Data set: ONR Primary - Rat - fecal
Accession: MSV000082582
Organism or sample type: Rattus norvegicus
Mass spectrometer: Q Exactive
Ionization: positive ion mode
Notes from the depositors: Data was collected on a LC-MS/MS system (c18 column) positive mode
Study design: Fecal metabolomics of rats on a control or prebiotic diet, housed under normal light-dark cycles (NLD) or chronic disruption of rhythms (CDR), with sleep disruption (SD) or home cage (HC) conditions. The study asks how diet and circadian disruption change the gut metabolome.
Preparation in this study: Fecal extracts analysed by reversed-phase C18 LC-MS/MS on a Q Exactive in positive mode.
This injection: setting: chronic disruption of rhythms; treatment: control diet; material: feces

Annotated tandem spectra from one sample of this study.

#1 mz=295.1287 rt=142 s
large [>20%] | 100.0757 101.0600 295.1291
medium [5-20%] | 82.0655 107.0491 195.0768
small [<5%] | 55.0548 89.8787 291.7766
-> Tentative composition C14H19N2O5+.
Fragment ions: m/z 55.0548 C4H7+; m/z 82.0655 C5H8N+; m/z 100.0757 C5H10NO+; m/z 101.0600 C5H9O2+; m/z 107.0491 C7H7O+; m/z 195.0768 C9H11N2O3+; m/z 295.1291 C14H19N2O5+ (precursor)

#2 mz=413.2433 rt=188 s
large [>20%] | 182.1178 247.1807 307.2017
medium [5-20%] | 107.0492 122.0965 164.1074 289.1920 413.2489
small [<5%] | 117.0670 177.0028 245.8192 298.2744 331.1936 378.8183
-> Tentative composition C24H33N2O4+.
Fragment ions: m/z 107.0492 C7H7O+; m/z 122.0965 C8H12N+; m/z 164.1074 C10H14NO+; m/z 182.1178 C10H16NO2+; m/z 247.1807 C15H23N2O+; m/z 289.1920 C17H25N2O2+; m/z 307.2017 C17H27N2O3+

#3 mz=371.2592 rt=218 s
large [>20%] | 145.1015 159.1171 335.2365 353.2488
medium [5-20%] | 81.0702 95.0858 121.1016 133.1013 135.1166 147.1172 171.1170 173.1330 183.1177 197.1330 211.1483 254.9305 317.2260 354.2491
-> Level 3: related to the [M+H-H2O]+ ion of Hyodeoxycholic acid, CC(CCC(=O)O)C1CCC2C3CC(O)C4CC(O)CCC4(C)C3CCC12C, with -H4 (-4.0313 Da). That gives C24H35O3+. The link is tentative.
Fragment ions: m/z 81.0702 C6H9+; m/z 95.0858 C7H11+; m/z 121.1016 C9H13+; m/z 133.1013 C10H13+; m/z 135.1166 C10H15+; m/z 145.1015 C11H13+; m/z 147.1172 C11H15+; m/z 159.1171 C12H15+; m/z 171.1170 C13H15+; m/z 183.1177 C14H15+; m/z 197.1330 C15H17+; m/z 211.1483 C16H19+; m/z 317.2260 C24H29+; m/z 335.2365 C24H31O+; m/z 353.2488 C24H33O2+

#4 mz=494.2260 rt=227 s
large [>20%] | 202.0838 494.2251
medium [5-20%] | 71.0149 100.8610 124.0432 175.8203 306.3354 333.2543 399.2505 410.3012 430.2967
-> Composition C25H33N3NaO6+; not identified further. Another ion of the same compound would help confirm this.
Fragment ions: m/z 202.0838 C10H13NNaO2+; m/z 494.2251 C25H33N3NaO6+ (precursor)

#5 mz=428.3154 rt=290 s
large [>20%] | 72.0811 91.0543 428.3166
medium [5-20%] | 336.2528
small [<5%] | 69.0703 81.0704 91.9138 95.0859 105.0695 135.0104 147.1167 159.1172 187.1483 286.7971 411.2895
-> Composition C27H42NO3+; not identified further.
Fragment ions: m/z 69.0703 C5H9+; m/z 72.0811 C4H10N+; m/z 81.0704 C6H9+; m/z 91.0543 C7H7+; m/z 95.0859 C7H11+; m/z 105.0695 C8H9+; m/z 147.1167 C11H15+; m/z 159.1172 C12H15+; m/z 187.1483 C14H19+; m/z 336.2528 C20H34NO3+; m/z 411.2895 C27H39O3+; m/z 428.3166 C27H42NO3+ (precursor)

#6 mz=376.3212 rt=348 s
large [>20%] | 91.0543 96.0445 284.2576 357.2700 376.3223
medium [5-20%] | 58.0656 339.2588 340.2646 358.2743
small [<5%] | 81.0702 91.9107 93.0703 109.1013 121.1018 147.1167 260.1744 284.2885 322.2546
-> Likely formula C24H42NO2 ([M]+, ion C24H42NO2+).
Ranked candidates for C24H42NO2 [M]+: C[N+](C)(CCCCCCCCCCCCCCC(=O)O)Cc1ccccc1 (in silico) (18%); not listed (82%)
Fragment ions: m/z 58.0656 C3H8N+; m/z 81.0702 C6H9+; m/z 91.0543 C7H7+; m/z 93.0703 C7H9+; m/z 96.0445 C5H6NO+; m/z 109.1013 C8H13+; m/z 121.1018 C9H13+; m/z 147.1167 C11H15+; m/z 376.3223 C24H42NO2+ (precursor)

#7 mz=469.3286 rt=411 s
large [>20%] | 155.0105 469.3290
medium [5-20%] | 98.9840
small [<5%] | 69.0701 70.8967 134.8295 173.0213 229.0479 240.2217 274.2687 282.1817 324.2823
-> Composition C28H46NaO4+; not identified further. Another ion of the same compound would help confirm this.
Fragment ions: m/z 173.0213 C8H6NaO3+; m/z 229.0479 C11H10NaO4+; m/z 469.3290 C28H46NaO4+ (precursor)

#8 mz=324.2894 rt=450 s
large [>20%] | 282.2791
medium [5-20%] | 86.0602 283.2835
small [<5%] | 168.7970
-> Composition C20H38NO2+; not identified further.
Fragment ions: m/z 86.0602 C4H8NO+; m/z 282.2791 C18H36NO+

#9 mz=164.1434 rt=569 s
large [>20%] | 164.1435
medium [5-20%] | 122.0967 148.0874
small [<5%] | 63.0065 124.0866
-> Likely formula C11H17N ([M+H]+, ion C11H18N+).
Fragment ions: m/z 122.0967 C8H12N+; m/z 164.1435 C11H18N+ (precursor)

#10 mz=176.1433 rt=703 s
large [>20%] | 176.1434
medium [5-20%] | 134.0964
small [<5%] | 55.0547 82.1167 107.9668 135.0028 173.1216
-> Composition C12H18N+; not identified further.
Fragment ions: m/z 55.0547 C4H7+; m/z 134.0964 C9H12N+; m/z 176.1434 C12H18N+ (precursor)
